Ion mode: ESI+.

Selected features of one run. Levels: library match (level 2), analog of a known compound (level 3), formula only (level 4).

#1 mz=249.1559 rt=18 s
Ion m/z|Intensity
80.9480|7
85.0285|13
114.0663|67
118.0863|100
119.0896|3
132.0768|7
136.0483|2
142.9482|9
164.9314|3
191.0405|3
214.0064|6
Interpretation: Composition C9H21N4O4+; not identified further. This ion alone may not settle the call. Estimated probability 0.97.
Assigned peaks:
- 85.0285 C4H5O2+
- 114.0663 C4H8N3O+
- 118.0863 C5H12NO2+
- 132.0768 C4H10N3O2+

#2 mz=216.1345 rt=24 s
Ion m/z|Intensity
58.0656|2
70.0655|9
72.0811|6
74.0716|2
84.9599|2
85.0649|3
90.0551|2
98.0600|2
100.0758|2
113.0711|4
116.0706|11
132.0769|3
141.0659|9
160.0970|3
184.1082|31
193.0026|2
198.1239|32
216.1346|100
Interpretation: Ion formula probably C9H18N3O3+. Estimated probability 0.83.
Assigned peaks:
- 58.0656 C3H8N+
- 70.0655 C4H8N+
- 72.0811 C4H10N+
- 85.0649 C5H9O+
- 90.0551 C3H8NO2+
- 98.0600 C5H8NO+
- 100.0758 C5H10NO+
- 113.0711 C5H9N2O+
- 116.0706 C5H10NO2+
- 132.0769 C4H10N3O2+ (loss of C5H8O)
- 141.0659 C6H9N2O2+ (loss of C3H9NO)
- 160.0970 C7H14NO3+ (loss of C2H4N2)
- 184.1082 C8H14N3O2+ (loss of CH4O)
- 198.1239 C9H16N3O2+ (loss of H2O)
- 216.1346 precursor

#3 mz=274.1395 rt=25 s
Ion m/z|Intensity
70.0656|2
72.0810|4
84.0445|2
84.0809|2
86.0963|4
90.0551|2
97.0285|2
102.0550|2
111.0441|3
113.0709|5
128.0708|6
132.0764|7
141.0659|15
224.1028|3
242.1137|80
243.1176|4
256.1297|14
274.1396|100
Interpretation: C11H20N3O5+; most likely C11H19N3O5 as [M+H]+. No structure assigned. Estimated probability 0.82.
Assigned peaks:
- 72.0810 C4H10N+
- 86.0963 C5H12N+
- 113.0709 C5H9N2O+
- 128.0708 C6H10NO2+
- 132.0764 C4H10N3O2+
- 141.0659 C6H9N2O2+
- 242.1137 C10H16N3O4+ (loss of CH4O)
- 256.1297 C11H18N3O4+ (loss of H2O)
- 274.1396 precursor

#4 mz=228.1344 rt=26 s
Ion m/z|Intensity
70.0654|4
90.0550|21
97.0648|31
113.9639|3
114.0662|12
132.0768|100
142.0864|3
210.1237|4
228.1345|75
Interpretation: Ion formula probably C10H18N3O3+. Estimated probability 0.74.
Assigned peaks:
- 90.0550 C3H8NO2+
- 97.0648 C6H9O+
- 114.0662 C4H8N3O+
- 132.0768 C4H10N3O2+ (loss of C6H8O)
- 210.1237 C10H16N3O2+ (loss of H2O)
- 228.1345 precursor

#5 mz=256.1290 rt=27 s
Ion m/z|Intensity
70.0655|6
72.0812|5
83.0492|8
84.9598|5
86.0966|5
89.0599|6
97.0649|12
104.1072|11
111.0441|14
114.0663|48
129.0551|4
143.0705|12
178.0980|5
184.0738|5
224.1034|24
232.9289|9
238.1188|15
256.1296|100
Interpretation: Composition C11H18N3O4+; not identified further. Estimated probability 0.91.
Assigned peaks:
- 70.0655 C4H8N+
- 72.0812 C4H10N+
- 83.0492 C5H7O+
- 86.0966 C5H12N+
- 89.0599 C4H9O2+
- 97.0649 C6H9O+
- 104.1072 C5H14NO+
- 111.0441 C6H7O2+
- 114.0663 C4H8N3O+
- 129.0551 C6H9O3+
- 143.0705 C7H11O3+
- 178.0980 C9H12N3O+ (loss of C2H6O3)
- 224.1034 C10H14N3O3+ (loss of CH4O)
- 238.1188 C11H16N3O3+ (loss of H2O)
- 256.1296 precursor

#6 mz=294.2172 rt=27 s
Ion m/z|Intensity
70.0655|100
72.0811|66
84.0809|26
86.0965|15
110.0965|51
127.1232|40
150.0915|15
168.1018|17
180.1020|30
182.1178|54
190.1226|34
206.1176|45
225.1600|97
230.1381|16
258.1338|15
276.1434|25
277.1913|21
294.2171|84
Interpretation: Ion formula probably C16H28N3O2+. Estimated probability 0.77.
Assigned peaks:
- 70.0655 C4H8N+
- 72.0811 C4H10N+
- 84.0809 C5H10N+
- 86.0965 C5H12N+
- 110.0965 C7H12N+
- 127.1232 C7H15N2+
- 150.0915 C9H12NO+
- 168.1018 C9H14NO2+
- 180.1020 C10H14NO2+
- 182.1178 C10H16NO2+
- 190.1226 C12H16NO+
- 206.1176 C12H16NO2+ (loss of C4H12N2)
- 225.1600 C12H21N2O2+ (loss of C4H7N)
- 277.1913 C16H25N2O2+ (loss of NH3)
- 294.2171 precursor

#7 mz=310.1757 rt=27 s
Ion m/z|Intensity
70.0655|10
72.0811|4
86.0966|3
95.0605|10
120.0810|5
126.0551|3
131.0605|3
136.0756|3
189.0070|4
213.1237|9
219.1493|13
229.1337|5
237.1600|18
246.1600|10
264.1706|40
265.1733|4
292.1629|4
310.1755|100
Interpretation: C15H24N3O4+; most likely C15H23N3O4 as [M+H]+. No structure assigned. Estimated probability 0.89.
Possible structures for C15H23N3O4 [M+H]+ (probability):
- O=C(O)CCCCCCCC1NC(C(=O)O)Cc2[nH]cnc21 (in silico): 0.13
- NC(Cc1nc[nH]c1CC=CCCCCCC(=O)O)C(=O)O (in silico): 0.03
- something else: 0.84
Assigned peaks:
- 70.0655 C4H8N+
- 72.0811 C4H10N+
- 86.0966 C5H12N+
- 95.0605 C5H7N2+
- 120.0810 C8H10N+
- 126.0551 C6H8NO2+
- 131.0605 C8H7N2+
- 136.0756 C8H10NO+
- 213.1237 C10H17N2O3+ (loss of C5H7NO)
- 219.1493 C13H19N2O+ (loss of C2H5NO3)
- 229.1337 C14H17N2O+ (loss of CH7NO3)
- 237.1600 C13H21N2O2+ (loss of C2H3NO2)
- 246.1600 C14H20N3O+ (loss of CH2O2 + H2O)
- 264.1706 C14H22N3O2+ (loss of CH2O2)
- 310.1755 precursor

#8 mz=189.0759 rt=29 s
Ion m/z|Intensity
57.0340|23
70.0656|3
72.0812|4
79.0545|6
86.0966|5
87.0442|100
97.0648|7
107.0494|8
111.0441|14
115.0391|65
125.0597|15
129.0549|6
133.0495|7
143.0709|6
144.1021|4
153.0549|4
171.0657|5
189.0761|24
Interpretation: Composition C8H13O5+; not identified further. Estimated probability 0.99.
Assigned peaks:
- 57.0340 C3H5O+
- 79.0545 C6H7+
- 87.0442 C4H7O2+
- 97.0648 C6H9O+ (loss of C2H4O4)
- 107.0494 C7H7O+ (loss of CH6O4)
- 111.0441 C6H7O2+ (loss of C2H6O3)
- 115.0391 C5H7O3+ (loss of C3H6O2)
- 125.0597 C7H9O2+ (loss of CH2O2 + H2O)
- 129.0549 C6H9O3+ (loss of C2H4O2)
- 133.0495 C5H9O4+ (loss of C3H4O)
- 143.0709 C7H11O3+ (loss of CH2O2)
- 171.0657 C8H11O4+ (loss of H2O)
- 189.0761 precursor

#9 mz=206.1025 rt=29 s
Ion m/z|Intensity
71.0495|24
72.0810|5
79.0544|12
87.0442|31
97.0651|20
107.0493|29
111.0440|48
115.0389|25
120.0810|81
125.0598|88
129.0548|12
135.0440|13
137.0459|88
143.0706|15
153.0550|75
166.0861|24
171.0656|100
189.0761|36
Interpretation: C8H16NO5+; most likely C8H12O5 as [M+NH4]+. No structure assigned. Estimated probability 0.96.
Assigned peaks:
- 71.0495 C4H7O+
- 79.0544 C6H7+
- 87.0442 C4H7O2+
- 97.0651 C6H9O+
- 107.0493 C7H7O+ (loss of CH9NO4)
- 111.0440 C6H7O2+ (loss of C2H9NO3)
- 115.0389 C5H7O3+ (loss of C3H9NO2)
- 125.0598 C7H9O2+ (loss of CH7NO3)
- 129.0548 C6H9O3+ (loss of C2H7NO2)
- 135.0440 C8H7O2+ (loss of H9NO3)
- 143.0706 C7H11O3+ (loss of CH5NO2)
- 153.0550 C8H9O3+ (loss of 2 H2O + NH3)
- 171.0656 C8H11O4+ (loss of H2O + NH3)
- 189.0761 C8H13O5+ (loss of NH3)

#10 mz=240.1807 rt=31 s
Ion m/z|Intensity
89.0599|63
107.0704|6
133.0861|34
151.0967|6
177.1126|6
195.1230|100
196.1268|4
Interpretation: C10H26NO5+; most likely C10H22O5 as [M+NH4]+. No structure assigned. Class: Organooxygen compounds. Estimated probability 0.96.
Possible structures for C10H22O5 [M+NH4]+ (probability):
- 3,6,9,12-Tetraoxatetradecan-1-ol, CCOCCOCCOCCOCCO: 0.51
- something else: 0.49
Assigned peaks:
- 89.0599 C4H9O2+
- 107.0704 C4H11O3+
- 151.0967 C6H15O4+ (loss of C4H11NO)
- 177.1126 C8H17O4+ (loss of C2H9NO)
- 195.1230 C8H19O5+ (loss of C2H7N)

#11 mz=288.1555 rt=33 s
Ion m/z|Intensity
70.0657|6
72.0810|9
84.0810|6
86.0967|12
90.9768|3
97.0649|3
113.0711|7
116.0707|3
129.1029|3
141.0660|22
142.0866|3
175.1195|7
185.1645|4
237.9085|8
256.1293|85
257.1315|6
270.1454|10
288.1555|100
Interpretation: C12H22N3O5+; most likely C12H21N3O5 as [M+H]+. No structure assigned. Estimated probability 0.81.
Possible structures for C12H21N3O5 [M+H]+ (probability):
- COCCN(CCO)C(=O)CN1C(=O)NC(C)(C)C1=O: 0.07
- COCC(CO)NC(=O)CCN1C(=O)NC(C)(C)C1=O: 0.05
- COCC(CCO)NC(=O)CN1C(=O)NC(C)(C)C1=O: 0.05
- COCC(O)CCNC(=O)CN1C(=O)NC(C)(C)C1=O: 0.04
- something else: 0.79
Assigned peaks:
- 70.0657 C4H8N+
- 72.0810 C4H10N+
- 84.0810 C5H10N+
- 86.0967 C5H12N+
- 113.0711 C5H9N2O+
- 116.0707 C5H10NO2+
- 141.0660 C6H9N2O2+
- 185.1645 C10H21N2O+
- 256.1293 C11H18N3O4+ (loss of CH4O)
- 270.1454 C12H20N3O4+ (loss of H2O)
- 288.1555 precursor

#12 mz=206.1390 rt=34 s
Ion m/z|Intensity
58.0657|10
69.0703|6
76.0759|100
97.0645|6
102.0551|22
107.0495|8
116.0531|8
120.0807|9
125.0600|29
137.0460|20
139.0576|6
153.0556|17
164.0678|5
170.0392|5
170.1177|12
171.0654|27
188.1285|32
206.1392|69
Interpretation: Level 3: C9H19NO4 | [M+H]+ | Dexpanthenol or isomer | C(CO)CNC(=O)C(O)C(C)(C)CO.
Assigned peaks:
- 58.0657 C3H8N+
- 69.0703 C5H9+
- 76.0759 C3H10NO+
- 102.0551 C4H8NO2+
- 170.1177 C9H16NO2+ (loss of 2 H2O)
- 188.1285 C9H18NO3+ (loss of H2O)
- 206.1392 precursor

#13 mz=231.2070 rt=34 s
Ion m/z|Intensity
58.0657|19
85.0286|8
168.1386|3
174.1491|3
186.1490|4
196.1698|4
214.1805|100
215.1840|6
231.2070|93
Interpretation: C12H27N2O2+; most likely C12H26N2O2 as [M+H]+. No structure assigned. Estimated probability 0.97.
Possible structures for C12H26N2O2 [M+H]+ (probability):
- NCCCNCCCCCCCCC(=O)O (in silico): 0.20
- something else: 0.80
Assigned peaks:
- 58.0657 C3H8N+
- 85.0286 C4H5O2+
- 196.1698 C12H22NO+ (loss of H2O + NH3)
- 214.1805 C12H24NO2+ (loss of NH3)
- 231.2070 precursor

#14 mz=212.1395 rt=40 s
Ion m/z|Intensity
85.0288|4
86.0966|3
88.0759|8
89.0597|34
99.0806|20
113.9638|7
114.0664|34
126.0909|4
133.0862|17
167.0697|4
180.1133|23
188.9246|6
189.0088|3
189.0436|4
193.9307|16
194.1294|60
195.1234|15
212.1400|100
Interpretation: Ion formula probably C10H18N3O2+. Estimated probability 0.74.
Assigned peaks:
- 85.0288 C4H5O2+
- 86.0966 C5H12N+
- 88.0759 C4H10NO+
- 99.0806 C6H11O+
- 114.0664 C4H8N3O+ (loss of C6H10O)
- 126.0909 C7H12NO+ (loss of C3H6N2O)
- 180.1133 C9H14N3O+ (loss of CH4O)
- 194.1294 C10H16N3O+ (loss of H2O)
- 212.1400 precursor

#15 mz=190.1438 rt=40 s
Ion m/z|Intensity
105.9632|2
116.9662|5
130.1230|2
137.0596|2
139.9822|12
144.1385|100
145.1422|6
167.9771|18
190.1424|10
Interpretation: C9H20NO3+; most likely C9H19NO3 as [M+H]+. No structure assigned. Estimated probability 0.99.
Possible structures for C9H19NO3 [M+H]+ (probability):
- CCC(C)C(NC(C)CO)C(=O)O: 0.10
- CC(C)CC(NC(C)CO)C(=O)O: 0.04
- something else: 0.86
Assigned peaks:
- 144.1385 C8H18NO+ (loss of CH2O2)
- 190.1424 precursor

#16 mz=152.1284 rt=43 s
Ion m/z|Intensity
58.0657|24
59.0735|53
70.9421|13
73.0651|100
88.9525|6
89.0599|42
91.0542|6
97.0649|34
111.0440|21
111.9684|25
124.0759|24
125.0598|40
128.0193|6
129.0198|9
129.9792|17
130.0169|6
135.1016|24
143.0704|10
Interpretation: Composition C6H18NO3+; not identified further. Class: Organooxygen compounds. Estimated probability 1.00.
Assigned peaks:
- 73.0651 C4H9O+ (loss of C2H9NO2)
- 89.0599 C4H9O2+ (loss of C2H9NO)
- 135.1016 C6H15O3+ (loss of NH3)

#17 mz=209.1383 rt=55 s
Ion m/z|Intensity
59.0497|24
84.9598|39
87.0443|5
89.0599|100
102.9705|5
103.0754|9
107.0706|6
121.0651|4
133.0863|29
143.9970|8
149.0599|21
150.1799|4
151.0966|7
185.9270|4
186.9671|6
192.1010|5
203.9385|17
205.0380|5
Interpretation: C9H21O5+; most likely C9H20O5 as [M+H]+. No structure assigned. Estimated probability 0.98.
Possible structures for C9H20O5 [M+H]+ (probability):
- COCCOCCOCCOCCO: 0.11
- 2-[2-[2-(2-hydroxyethoxy)ethoxy]ethoxy]propan-1-ol, CC(CO)OCCOCCOCCO (in silico): 0.07
- 3-[2-[2-(2-hydroxyethoxy)ethoxy]ethoxy]propan-1-ol, OCCCOCCOCCOCCO (in silico): 0.04
- something else: 0.78
Assigned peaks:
- 59.0497 C3H7O+
- 87.0443 C4H7O2+
- 89.0599 C4H9O2+
- 103.0754 C5H11O2+
- 107.0706 C4H11O3+
- 121.0651 C8H9O+ (loss of CH12O4)
- 133.0863 C6H13O3+ (loss of C3H8O2)
- 151.0966 C6H15O4+ (loss of C3H6O)

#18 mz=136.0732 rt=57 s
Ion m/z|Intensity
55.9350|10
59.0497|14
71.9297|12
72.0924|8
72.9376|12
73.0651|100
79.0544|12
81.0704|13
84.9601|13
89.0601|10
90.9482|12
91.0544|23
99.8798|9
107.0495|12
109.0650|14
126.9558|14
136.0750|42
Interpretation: Composition C6H11NNaO+; not identified further. This ion alone may not settle the call. Estimated probability 0.98.
Assigned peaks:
- 59.0497 C3H7O+ (loss of C3H4NNa)
- 73.0651 C4H9O+ (loss of C2H2NNa)
- 79.0544 C6H7+ (loss of H4NNaO)
- 81.0704 C6H9+ (loss of H2NNaO)
- 136.0750 precursor

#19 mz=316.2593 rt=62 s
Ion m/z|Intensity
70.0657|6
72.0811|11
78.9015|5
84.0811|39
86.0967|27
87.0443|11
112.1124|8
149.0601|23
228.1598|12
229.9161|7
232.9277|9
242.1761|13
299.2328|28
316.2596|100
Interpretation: Ion formula probably C16H34N3O3+. Estimated probability 0.75.
Assigned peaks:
- 70.0657 C4H8N+
- 72.0811 C4H10N+
- 84.0811 C5H10N+
- 86.0967 C5H12N+
- 87.0443 C4H7O2+
- 112.1124 C7H14N+
- 149.0601 C9H9O2+
- 228.1598 C12H22NO3+ (loss of C4H12N2)
- 242.1761 C13H24NO3+ (loss of C3H10N2)
- 299.2328 C16H31N2O3+ (loss of NH3)
- 316.2596 precursor

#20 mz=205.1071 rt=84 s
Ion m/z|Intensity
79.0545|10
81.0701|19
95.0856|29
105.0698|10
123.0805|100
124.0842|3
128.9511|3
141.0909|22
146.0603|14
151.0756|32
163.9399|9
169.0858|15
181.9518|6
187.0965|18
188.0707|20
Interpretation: C9H17O5+; most likely C9H16O5 as [M+H]+. No structure assigned. Estimated probability 0.99.
Possible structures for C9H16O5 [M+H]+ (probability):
- 4-hydroxynonanedioic acid, O=C(O)CCCCC(O)CCC(=O)O: 0.15
- 3-hydroxynonanedioic acid, O=C(O)CCCCCC(O)CC(=O)O (in silico): 0.08
- 2-hydroxynonanedioic acid, O=C(O)CCCCCCC(O)C(=O)O: 0.07
- something else: 0.70
Assigned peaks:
- 79.0545 C6H7+
- 81.0701 C6H9+
- 95.0856 C7H11+
- 105.0698 C8H9+
- 123.0805 C8H11O+ (loss of CH6O4)
- 141.0909 C8H13O2+ (loss of CH2O2 + H2O)
- 151.0756 C9H11O2+ (loss of 3 H2O)
- 169.0858 C9H13O3+ (loss of 2 H2O)
- 187.0965 C9H15O4+ (loss of H2O)

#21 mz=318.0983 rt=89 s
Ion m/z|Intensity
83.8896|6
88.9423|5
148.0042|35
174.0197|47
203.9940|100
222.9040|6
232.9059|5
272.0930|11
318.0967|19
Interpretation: C11H21NNaO6S+; most likely C11H21NO6S as [M+Na]+. No structure assigned. Estimated probability 0.99.
Assigned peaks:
- 148.0042 C2H7NNaO3S+
- 203.9940 C4H7NNaO5S+
- 272.0930 C10H19NNaO4S+ (loss of CH2O2)
- 318.0967 precursor

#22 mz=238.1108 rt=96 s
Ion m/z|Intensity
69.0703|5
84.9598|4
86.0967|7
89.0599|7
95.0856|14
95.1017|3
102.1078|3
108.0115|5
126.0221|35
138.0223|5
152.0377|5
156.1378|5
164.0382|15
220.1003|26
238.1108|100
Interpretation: Composition C9H20NO4S+; not identified further. Estimated probability 1.00.
Assigned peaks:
- 69.0703 C5H9+
- 86.0967 C5H12N+
- 89.0599 C4H9O2+
- 95.0856 C7H11+
- 108.0115 C2H6NO2S+
- 126.0221 C2H8NO3S+
- 138.0223 C3H8NO3S+
- 152.0377 C4H10NO3S+ (loss of C5H10O)
- 156.1378 C9H18NO+ (loss of H2O3S)
- 164.0382 C5H10NO3S+ (loss of C4H10O)
- 220.1003 C9H18NO3S+ (loss of H2O)
- 238.1108 precursor

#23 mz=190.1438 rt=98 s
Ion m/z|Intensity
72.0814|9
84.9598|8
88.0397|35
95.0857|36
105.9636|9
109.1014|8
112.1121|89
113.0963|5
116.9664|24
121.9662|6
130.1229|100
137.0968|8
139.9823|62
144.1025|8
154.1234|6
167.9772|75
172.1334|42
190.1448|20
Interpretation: C9H20NO3+; most likely C9H19NO3 as [M+H]+. No structure assigned. Class: Carboxylic acids and derivatives. Estimated probability 0.96.
Possible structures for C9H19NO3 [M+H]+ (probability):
- CCCCCC(O)C(N)CC(=O)O (in silico): 0.13
- something else: 0.87
Assigned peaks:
- 72.0814 C4H10N+
- 88.0397 C3H6NO2+
- 95.0857 C7H11+ (loss of C2H9NO3)
- 109.1014 C8H13+ (loss of CH7NO3)
- 112.1121 C7H14N+ (loss of C2H6O3)
- 113.0963 C7H13O+ (loss of C2H7NO2)
- 130.1229 C7H16NO+ (loss of C2H4O2)
- 137.0968 C9H13O+ (loss of 2 H2O + NH3)
- 144.1025 C7H14NO2+ (loss of C2H6O)
- 154.1234 C9H16NO+ (loss of 2 H2O)
- 172.1334 C9H18NO2+ (loss of H2O)
- 190.1448 precursor

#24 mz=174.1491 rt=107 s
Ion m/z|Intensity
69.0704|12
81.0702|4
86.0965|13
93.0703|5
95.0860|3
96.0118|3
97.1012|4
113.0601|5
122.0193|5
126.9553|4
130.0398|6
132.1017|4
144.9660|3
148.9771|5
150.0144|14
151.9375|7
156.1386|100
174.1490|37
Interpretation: C9H20NO2+; most likely C9H19NO2 as [M+H]+. No structure assigned. Estimated probability 0.98.
Possible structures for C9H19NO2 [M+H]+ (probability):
- 6-(propylamino)hexanoic acid, CCCNCCCCCC(=O)O: 0.22
- 3-hydroxynonanamide, CCCCCCC(O)CC(N)=O: 0.04
- something else: 0.74
Assigned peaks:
- 69.0704 C5H9+
- 86.0965 C5H12N+ (loss of C4H8O2)
- 93.0703 C7H9+ (loss of C2H11NO2)
- 97.1012 C7H13+ (loss of C2H7NO2)
- 156.1386 C9H18NO+ (loss of H2O)
- 174.1490 precursor

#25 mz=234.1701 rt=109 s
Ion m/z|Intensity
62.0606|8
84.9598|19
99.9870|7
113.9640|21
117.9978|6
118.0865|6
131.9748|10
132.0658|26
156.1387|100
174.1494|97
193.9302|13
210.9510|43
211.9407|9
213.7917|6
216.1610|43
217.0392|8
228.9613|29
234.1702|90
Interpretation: C11H24NO4+; most likely C11H23NO4 as [M+H]+. No structure assigned. Estimated probability 0.96.
Assigned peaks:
- 62.0606 C2H8NO+
- 118.0865 C5H12NO2+
- 132.0658 C5H10NO3+
- 156.1387 C9H18NO+ (loss of C2H6O3)
- 174.1494 C9H20NO2+ (loss of C2H4O2)
- 234.1702 precursor

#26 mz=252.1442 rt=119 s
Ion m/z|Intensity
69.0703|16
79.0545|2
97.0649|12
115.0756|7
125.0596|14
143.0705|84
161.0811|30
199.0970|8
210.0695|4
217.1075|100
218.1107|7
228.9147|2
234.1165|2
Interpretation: Composition C10H22NO6+; not identified further. Estimated probability 1.00.
Assigned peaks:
- 69.0703 C5H9+
- 97.0649 C6H9O+
- 115.0756 C6H11O2+
- 125.0596 C7H9O2+
- 143.0705 C7H11O3+
- 161.0811 C7H13O4+ (loss of C3H9NO2)
- 199.0970 C10H15O4+ (loss of 2 H2O + NH3)
- 217.1075 C10H17O5+ (loss of H2O + NH3)

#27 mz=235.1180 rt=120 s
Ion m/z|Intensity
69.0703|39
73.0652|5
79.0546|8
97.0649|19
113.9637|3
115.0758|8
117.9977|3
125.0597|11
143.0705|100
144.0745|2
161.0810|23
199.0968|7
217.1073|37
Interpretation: C10H19O6+; most likely C10H18O6 as [M+H]+. No structure assigned. Class: Hydroxy acids and derivatives. Estimated probability 0.99.
Possible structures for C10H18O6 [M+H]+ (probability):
- 7-(2,3-dihydroxypropoxy)-7-oxoheptanoic acid, O=C(O)CCCCCC(=O)OCC(O)CO (in silico): 0.12
- O=C(O)CCCCCC(=O)OC(CO)CO (in silico): 0.05
- CC(CC(C)C(=O)OC(CO)CO)C(=O)O: 0.03
- something else: 0.80
Assigned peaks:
- 69.0703 C5H9+
- 73.0652 C4H9O+
- 79.0546 C6H7+
- 97.0649 C6H9O+
- 115.0758 C6H11O2+
- 125.0597 C7H9O2+
- 143.0705 C7H11O3+ (loss of C3H8O3)
- 161.0810 C7H13O4+ (loss of C3H6O2)
- 199.0968 C10H15O4+ (loss of 2 H2O)
- 217.1073 C10H17O5+ (loss of H2O)

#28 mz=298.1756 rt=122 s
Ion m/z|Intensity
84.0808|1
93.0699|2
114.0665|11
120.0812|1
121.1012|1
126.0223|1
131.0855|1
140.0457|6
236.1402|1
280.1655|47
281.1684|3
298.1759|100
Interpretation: Ion C14H24N3O4+; neutral C14H23N3O4, RDBE 5; structure open.
Assigned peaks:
- 114.0665 C4H8N3O+
- 140.0457 C5H6N3O2+
- 280.1655 C14H22N3O3+ (loss of H2O)
- 298.1759 precursor

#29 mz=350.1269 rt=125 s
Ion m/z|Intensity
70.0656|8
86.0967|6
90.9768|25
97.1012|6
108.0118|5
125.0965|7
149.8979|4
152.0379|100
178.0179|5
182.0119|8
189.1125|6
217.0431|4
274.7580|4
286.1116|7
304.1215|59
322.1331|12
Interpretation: Composition C14H24NO7S+; not identified further. This ion alone may not settle the call. Estimated probability 0.94.
Assigned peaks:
- 70.0656 C4H8N+
- 86.0967 C5H12N+
- 97.1012 C7H13+
- 108.0118 C2H6NO2S+
- 125.0965 C8H13O+
- 152.0379 C4H10NO3S+
- 178.0179 C5H8NO4S+
- 182.0119 C4H8NO5S+
- 189.1125 C9H17O4+
- 286.1116 C13H20NO4S+ (loss of CH2O2 + H2O)
- 304.1215 C13H22NO5S+ (loss of CH2O2)
- 322.1331 C13H24NO6S+ (loss of CO)
